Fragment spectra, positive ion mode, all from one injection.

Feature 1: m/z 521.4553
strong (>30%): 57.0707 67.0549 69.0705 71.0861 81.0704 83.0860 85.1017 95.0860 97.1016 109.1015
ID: Ion C33H61O4+, likely [M+H-H2O]+ of C33H62O5; structure open. Class: Glycerolipids. Retention time: 20.6 min.
Peaks: 109.1015 = C8H13+; 97.1016 = C7H13+; 95.0860 = C7H11+; 85.1017 = C6H13+; 83.0860 = C6H11+; 81.0704 = C6H9+; 71.0861 = C5H11+; 69.0705 = C5H9+; 67.0549 = C5H7+; 57.0707 = C4H9+

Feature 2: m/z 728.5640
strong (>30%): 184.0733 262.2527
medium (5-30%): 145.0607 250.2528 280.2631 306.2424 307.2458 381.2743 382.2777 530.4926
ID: No confident match or formula. Retention time: 20.7 min.

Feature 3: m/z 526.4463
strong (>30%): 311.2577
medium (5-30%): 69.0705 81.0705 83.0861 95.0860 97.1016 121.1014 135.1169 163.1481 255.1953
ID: Level 3: DG 12:1_16:1 | C31H56O5 | [M+NH4]+. Double-bond positions are not determined. Retention time: 20.8 min.
Peaks: 255.1953 = C15H27O3+; 163.1481 = C12H19+; 135.1169 = C10H15+; 121.1014 = C9H13+; 97.1016 = C7H13+; 95.0860 = C7H11+; 83.0861 = C6H11+; 81.0705 = C6H9+; 69.0705 = C5H9+

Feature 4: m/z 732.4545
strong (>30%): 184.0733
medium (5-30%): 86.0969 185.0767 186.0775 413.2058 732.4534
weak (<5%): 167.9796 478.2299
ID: Unassigned. Retention time: 20.8 min.

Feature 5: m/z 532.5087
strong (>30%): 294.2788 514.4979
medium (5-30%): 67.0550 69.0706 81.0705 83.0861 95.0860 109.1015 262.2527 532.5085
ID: Ion formula C35H66NO2+; adduct and structure open. Retention time: 20.9 min.
Peaks: 532.5085 = precursor; 514.4979 = C35H64NO+; 109.1015 = C8H13+; 95.0860 = C7H11+; 83.0861 = C6H11+; 81.0705 = C6H9+; 69.0706 = C5H9+; 67.0550 = C5H7+

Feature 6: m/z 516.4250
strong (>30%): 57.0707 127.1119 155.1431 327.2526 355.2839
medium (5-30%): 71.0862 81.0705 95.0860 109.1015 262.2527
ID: Ion formula C29H58NO6+; adduct and structure open. Class: Glycerolipids. Retention time: 20.9 min.
Peaks: 262.2527 = C18H32N+; 155.1431 = C10H19O+; 127.1119 = C8H15O+; 109.1015 = C8H13+; 95.0860 = C7H11+; 81.0705 = C6H9+; 71.0862 = C5H11+; 57.0707 = C4H9+

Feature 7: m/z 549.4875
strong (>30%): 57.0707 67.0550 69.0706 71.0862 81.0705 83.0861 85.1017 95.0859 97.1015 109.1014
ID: Ion formula C35H65O4+; adduct and structure open. Class: Glycerolipids. Retention time: 21.0 min.
Peaks: 109.1014 = C8H13+; 97.1015 = C7H13+; 95.0859 = C7H11+; 85.1017 = C6H13+; 83.0861 = C6H11+; 81.0705 = C6H9+; 71.0862 = C5H11+; 69.0706 = C5H9+; 67.0550 = C5H7+; 57.0707 = C4H9+

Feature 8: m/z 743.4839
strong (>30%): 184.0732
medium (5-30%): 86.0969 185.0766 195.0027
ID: No confident match or formula. Retention time: 21.1 min.

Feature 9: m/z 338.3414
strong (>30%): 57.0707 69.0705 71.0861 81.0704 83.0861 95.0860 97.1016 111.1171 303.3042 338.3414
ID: [M+H]+ of FA 22:1 amide, C22H43NO; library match, given at the level the spectrum supports. Retention time: 21.1 min.
Peaks: 338.3414 = precursor; 111.1171 = C8H15+; 97.1016 = C7H13+; 95.0860 = C7H11+; 83.0861 = C6H11+; 81.0704 = C6H9+; 71.0861 = C5H11+; 69.0705 = C5H9+; 57.0707 = C4H9+

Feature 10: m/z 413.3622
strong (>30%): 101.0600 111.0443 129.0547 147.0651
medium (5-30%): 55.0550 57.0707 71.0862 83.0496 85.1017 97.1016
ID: Ion C25H49O4+, likely [M+H]+ of C25H48O4; structure open. Retention time: 21.2 min.
Peaks: 147.0651 = C6H11O4+; 129.0547 = C6H9O3+; 111.0443 = C6H7O2+; 101.0600 = C5H9O2+; 97.1016 = C7H13+; 85.1017 = C6H13+; 83.0496 = C5H7O+; 71.0862 = C5H11+; 57.0707 = C4H9+; 55.0550 = C4H7+

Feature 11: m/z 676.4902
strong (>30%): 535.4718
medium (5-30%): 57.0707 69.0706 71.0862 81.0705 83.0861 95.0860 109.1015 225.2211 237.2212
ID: Fragments are those of a phosphatidylethanolamine. Mass fits PE 31:1, C36H70NO8P, as [M+H]+. Retention time: 21.3 min.
Peaks: 535.4718 = C34H63O4+; 237.2212 = C16H29O+; 225.2211 = C15H29O+; 109.1015 = C8H13+; 95.0860 = C7H11+; 83.0861 = C6H11+; 81.0705 = C6H9+; 71.0862 = C5H11+; 69.0706 = C5H9+; 57.0707 = C4H9+

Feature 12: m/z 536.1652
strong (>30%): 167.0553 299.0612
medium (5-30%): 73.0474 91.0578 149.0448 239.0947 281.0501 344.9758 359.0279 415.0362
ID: Not annotated. Retention time: 21.3 min.

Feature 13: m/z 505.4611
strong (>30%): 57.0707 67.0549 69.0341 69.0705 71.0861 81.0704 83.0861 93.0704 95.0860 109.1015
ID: Ion formula C33H61O3+; adduct and structure open. Retention time: 21.4 min.
Peaks: 109.1015 = C8H13+; 95.0860 = C7H11+; 93.0704 = C7H9+; 83.0861 = C6H11+; 81.0704 = C6H9+; 71.0861 = C5H11+; 69.0705 = C5H9+; 69.0341 = C4H5O+; 67.0549 = C5H7+; 57.0707 = C4H9+

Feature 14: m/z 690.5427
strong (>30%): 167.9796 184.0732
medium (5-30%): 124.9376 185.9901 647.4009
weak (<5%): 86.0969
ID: Level 3: PC O-30:1 | C38H76NO7P | [M+H]+. Only the total of carbons and double bonds is known. Retention time: 21.4 min.
Peaks: 184.0732 = C5H15NO4P+; 86.0969 = C5H12N+

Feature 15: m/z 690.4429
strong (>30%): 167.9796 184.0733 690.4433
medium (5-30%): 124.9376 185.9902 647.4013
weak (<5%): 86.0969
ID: No annotation. Retention time: 21.4 min.

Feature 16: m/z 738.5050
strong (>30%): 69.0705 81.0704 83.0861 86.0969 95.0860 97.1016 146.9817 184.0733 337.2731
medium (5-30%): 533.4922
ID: Ion formula C41H73NO8P+; adduct and structure open. Class: Glycerophospholipids. Retention time: 21.5 min.
Peaks: 184.0733 = C5H15NO4P+; 97.1016 = C7H13+; 95.0860 = C7H11+; 86.0969 = C5H12N+; 83.0861 = C6H11+; 81.0704 = C6H9+; 69.0705 = C5H9+

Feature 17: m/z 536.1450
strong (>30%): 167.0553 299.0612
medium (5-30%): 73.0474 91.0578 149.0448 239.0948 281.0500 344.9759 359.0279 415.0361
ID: No annotation. Retention time: 21.5 min.

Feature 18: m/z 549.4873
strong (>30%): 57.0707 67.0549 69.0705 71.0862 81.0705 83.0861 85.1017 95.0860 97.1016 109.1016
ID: Ion formula C35H65O4+; adduct and structure open. Class: Glycerolipids. Retention time: 21.6 min.
Peaks: 109.1016 = C8H13+; 97.1016 = C7H13+; 95.0860 = C7H11+; 85.1017 = C6H13+; 83.0861 = C6H11+; 81.0705 = C6H9+; 71.0862 = C5H11+; 69.0705 = C5H9+; 67.0549 = C5H7+; 57.0707 = C4H9+

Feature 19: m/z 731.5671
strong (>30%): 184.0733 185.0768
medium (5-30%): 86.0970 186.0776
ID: No annotation. Retention time: 21.7 min.

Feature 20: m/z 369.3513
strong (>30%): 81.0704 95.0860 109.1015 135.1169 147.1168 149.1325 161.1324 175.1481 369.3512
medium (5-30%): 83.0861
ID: Ion formula C27H45+; adduct and structure open. Class: Steroids and steroid derivatives. Retention time: 21.7 min.
Peaks: 369.3512 = precursor; 175.1481 = C13H19+; 161.1324 = C12H17+; 149.1325 = C11H17+; 147.1168 = C11H15+; 135.1169 = C10H15+; 109.1015 = C8H13+; 95.0860 = C7H11+; 83.0861 = C6H11+; 81.0704 = C6H9+

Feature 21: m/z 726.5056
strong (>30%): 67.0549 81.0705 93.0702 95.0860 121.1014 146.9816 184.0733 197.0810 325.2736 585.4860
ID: Ion formula C40H73NO8P+; adduct and structure open. Class: Glycerophospholipids. Retention time: 21.8 min.
Peaks: 325.2736 = C20H37O3+; 197.0810 = C10H13O4+; 184.0733 = C5H15NO4P+; 121.1014 = C9H13+; 95.0860 = C7H11+; 93.0702 = C7H9+; 81.0705 = C6H9+; 67.0549 = C5H7+

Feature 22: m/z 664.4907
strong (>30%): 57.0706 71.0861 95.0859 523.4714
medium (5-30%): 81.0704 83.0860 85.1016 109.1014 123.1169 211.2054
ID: phosphatidylethanolamine; PE 30:0; C35H70NO8P; [M+H]+. Only the total of carbons and double bonds is known. Retention time: 21.8 min.
Peaks: 211.2054 = C14H27O+; 123.1169 = C9H15+; 109.1014 = C8H13+; 95.0859 = C7H11+; 85.1016 = C6H13+; 83.0860 = C6H11+; 81.0704 = C6H9+; 71.0861 = C5H11+; 57.0706 = C4H9+

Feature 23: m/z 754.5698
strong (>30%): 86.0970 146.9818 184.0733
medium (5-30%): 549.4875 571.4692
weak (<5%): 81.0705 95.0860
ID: No confident match or formula. Retention time: 21.9 min.

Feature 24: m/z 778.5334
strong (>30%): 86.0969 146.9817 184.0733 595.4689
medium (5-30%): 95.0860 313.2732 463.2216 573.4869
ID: Ion C42H78NNaO8P+, likely [M+Na]+ of C42H78NO8P; structure open. Retention time: 21.9 min.
Peaks: 573.4869 = C35H66NaO4+; 463.2216 = C23H37NaO6P+; 146.9817 = C2H5NaO4P+; 95.0860 = C7H11+; 86.0969 = C5H12N+

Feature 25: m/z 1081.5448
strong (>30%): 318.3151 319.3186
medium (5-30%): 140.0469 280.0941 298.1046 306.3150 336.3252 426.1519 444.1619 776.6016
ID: Not annotated. Retention time: 22.0 min.

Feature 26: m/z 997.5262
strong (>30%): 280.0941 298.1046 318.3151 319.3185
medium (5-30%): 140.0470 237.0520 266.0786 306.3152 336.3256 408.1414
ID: Unassigned. Retention time: 22.1 min.

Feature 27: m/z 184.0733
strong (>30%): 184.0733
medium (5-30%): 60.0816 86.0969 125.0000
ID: Ion formula C5H15NO4P+; adduct and structure open. Possibly formed in the source. Retention time: 22.2 min.
Peaks: 184.0733 = precursor; 125.0000 = C2H6O4P+; 86.0969 = C5H12N+; 60.0816 = C3H10N+

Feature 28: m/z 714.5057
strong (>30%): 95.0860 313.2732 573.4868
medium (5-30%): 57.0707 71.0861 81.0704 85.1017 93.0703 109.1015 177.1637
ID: Lipid: PE 34:3 (C39H72NO8P, [M+H]+). Retention time: 22.2 min.
Peaks: 177.1637 = C13H21+; 109.1015 = C8H13+; 95.0860 = C7H11+; 93.0703 = C7H9+; 85.1017 = C6H13+; 81.0704 = C6H9+; 71.0861 = C5H11+; 57.0707 = C4H9+

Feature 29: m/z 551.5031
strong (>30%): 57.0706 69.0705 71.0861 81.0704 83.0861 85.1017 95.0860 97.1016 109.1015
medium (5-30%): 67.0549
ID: Ion formula C35H67O4+; adduct and structure open. Class: Glycerolipids. Retention time: 22.3 min.
Peaks: 109.1015 = C8H13+; 97.1016 = C7H13+; 95.0860 = C7H11+; 85.1017 = C6H13+; 83.0861 = C6H11+; 81.0704 = C6H9+; 71.0861 = C5H11+; 69.0705 = C5H9+; 67.0549 = C5H7+; 57.0706 = C4H9+

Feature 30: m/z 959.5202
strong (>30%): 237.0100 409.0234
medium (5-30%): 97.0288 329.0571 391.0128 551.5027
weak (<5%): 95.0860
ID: No confident match or formula. Retention time: 22.4 min.

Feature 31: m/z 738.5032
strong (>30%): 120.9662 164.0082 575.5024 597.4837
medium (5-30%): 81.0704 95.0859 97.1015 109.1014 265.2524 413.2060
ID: Ion C39H74NNaO8P+, likely [M+Na]+ of C39H74NO8P; structure open. Retention time: 22.4 min.
Peaks: 575.5024 = C35H68NaO4+; 265.2524 = C18H33O+; 164.0082 = C2H8NNaO4P+; 109.1014 = C8H13+; 97.1015 = C7H13+; 95.0859 = C7H11+; 81.0704 = C6H9+

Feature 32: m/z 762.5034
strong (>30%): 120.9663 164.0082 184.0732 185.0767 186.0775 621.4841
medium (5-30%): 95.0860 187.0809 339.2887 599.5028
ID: Ion formula C41H74NNaO8P+; adduct and structure open. Class: Glycerophospholipids. Retention time: 22.4 min.
Peaks: 599.5028 = C37H68NaO4+; 339.2887 = C19H40NaO3+; 186.0775 = C8H12NO4+; 164.0082 = C2H8NNaO4P+; 95.0860 = C7H11+

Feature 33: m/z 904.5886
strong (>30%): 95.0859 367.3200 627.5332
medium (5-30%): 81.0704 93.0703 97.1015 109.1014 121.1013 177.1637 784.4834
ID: Level 3: PI 38:4 | C47H83O13P | [M+NH4]+. Retention time: 22.5 min.
Peaks: 177.1637 = C13H21+; 121.1013 = C9H13+; 109.1014 = C8H13+; 97.1015 = C7H13+; 95.0859 = C7H11+; 93.0703 = C7H9+; 81.0704 = C6H9+

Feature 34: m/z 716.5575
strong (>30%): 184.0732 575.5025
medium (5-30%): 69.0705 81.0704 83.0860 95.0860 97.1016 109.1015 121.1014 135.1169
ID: [M+H]+ of PC O-32:2, C40H78NO7P (rule-based lipid annotation). Retention time: 22.6 min.
Peaks: 184.0732 = C5H15NO4P+; 135.1169 = C10H15+; 121.1014 = C9H13+; 109.1015 = C8H13+; 97.1016 = C7H13+; 95.0860 = C7H11+; 83.0860 = C6H11+; 81.0704 = C6H9+; 69.0705 = C5H9+

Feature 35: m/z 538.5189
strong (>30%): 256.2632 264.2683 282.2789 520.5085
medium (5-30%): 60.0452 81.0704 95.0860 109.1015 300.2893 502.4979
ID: Level 3: Cer 18:1;O2/16:0 | C34H67NO3 | [M+H]+. Retention time: 22.7 min.
Peaks: 520.5085 = C34H66NO2+; 502.4979 = C34H64NO+; 109.1015 = C8H13+; 95.0860 = C7H11+; 81.0704 = C6H9+; 60.0452 = C2H6NO+

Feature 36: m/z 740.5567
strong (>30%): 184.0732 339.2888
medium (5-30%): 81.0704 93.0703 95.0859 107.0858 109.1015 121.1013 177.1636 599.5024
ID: [M+H]+ of PC O-34:4, C42H78NO7P (rule-based lipid annotation). Retention time: 22.7 min.
Peaks: 184.0732 = C5H15NO4P+; 177.1636 = C13H21+; 121.1013 = C9H13+; 109.1015 = C8H13+; 107.0858 = C8H11+; 95.0859 = C7H11+; 93.0703 = C7H9+; 81.0704 = C6H9+

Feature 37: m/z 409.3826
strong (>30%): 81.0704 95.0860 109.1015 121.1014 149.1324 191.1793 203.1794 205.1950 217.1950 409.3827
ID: Ion formula C30H49+; adduct and structure open. Retention time: 22.7 min.
Peaks: 409.3827 = precursor; 217.1950 = C16H25+; 205.1950 = C15H25+; 203.1794 = C15H23+; 191.1793 = C14H23+; 149.1324 = C11H17+; 121.1014 = C9H13+; 109.1015 = C8H13+; 95.0860 = C7H11+; 81.0704 = C6H9+

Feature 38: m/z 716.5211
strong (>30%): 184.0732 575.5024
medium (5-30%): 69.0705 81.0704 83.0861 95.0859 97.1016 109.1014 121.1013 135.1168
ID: Ion formula C39H75NO8P+; adduct and structure open. Retention time: 22.8 min.
Peaks: 184.0732 = C5H15NO4P+; 135.1168 = C10H15+; 121.1013 = C9H13+; 109.1014 = C8H13+; 97.1016 = C7H13+; 95.0859 = C7H11+; 83.0861 = C6H11+; 81.0704 = C6H9+; 69.0705 = C5H9+

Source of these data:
Source given for the study: Bathymodiolus antarcticus|1684310
MS platform: Q Exactive
Preparation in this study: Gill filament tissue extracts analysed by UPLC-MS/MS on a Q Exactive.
Run details: material: gill filament
Project: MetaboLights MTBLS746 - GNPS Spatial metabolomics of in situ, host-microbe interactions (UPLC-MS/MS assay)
